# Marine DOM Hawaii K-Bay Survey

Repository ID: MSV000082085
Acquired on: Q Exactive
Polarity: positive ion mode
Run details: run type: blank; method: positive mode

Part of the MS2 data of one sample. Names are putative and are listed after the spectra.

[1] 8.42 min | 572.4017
DOMINANT: 117.091 [C6H13O2+] 131.070 [C6H11O3+] 175.133 [C9H19O3+]. INTERMEDIATE: 103.076 [C5H11O2+] 115.075 [C6H11O2+] 132.073. MINOR: 87.044 189.112 [C9H17O4+] 233.176 447.346.
[2] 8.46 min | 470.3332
DOMINANT: 87.044 [C4H7O2+] 117.091 [C6H13O2+] 145.086 [C7H13O3+] 175.133 [C9H19O3+]. INTERMEDIATE: 101.060 [C5H9O2+] 115.075 [C6H11O2+] 118.095 233.175 [C12H25O4+]. MINOR: 146.090 176.137 203.128 [C10H19O4+] 447.349 448.350 453.304.
[3] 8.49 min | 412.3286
DOMINANT: 87.081 [C5H11O+] 145.122 [C8H17O2+]. INTERMEDIATE: 101.096 [C6H13O+] 117.091 [C6H13O2+] 140.068. MINOR: 88.084 90.976 112.085 134.091 262.799 304.899.

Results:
1 (572.4017): Likely formula C27H54O11 ([M+NH4]+, ion C27H58NO11+). Class: Organooxygen compounds.
Ranked candidates for C27H54O11 [M+NH4]+: CC(O)COC(C)COC(C)COC(C)COC(C)COC(C)COC(C)COC(C)COC(C)C(=O)O (in silico) 21%; CC(O)COC(C)COC(C)COC(C)C(=O)OC(C)COC(C)COC(C)COC(C)COC(C)CO 6%; CC(O)COC(C)COC(C)COC(C)COC(C)COC(C)COC(C)COC(C)COCCC(=O)O 4%; other 69%
2 (470.3332): Likely formula C22H44O9 ([M+NH4]+, ion C22H48NO9+).
3 (412.3286): Likely formula C20H42O7 ([M+NH4]+, ion C20H46NO7+). Class: Organooxygen compounds.
Ranked candidates for C20H42O7 [M+NH4]+: CCOCC(C)OCC(C)OCC(C)OCC(C)OCC(C)OCC(C)O 37%; CCOC(C)COC(C)COC(C)COC(C)COC(C)COC(C)CO 6%; other 57%
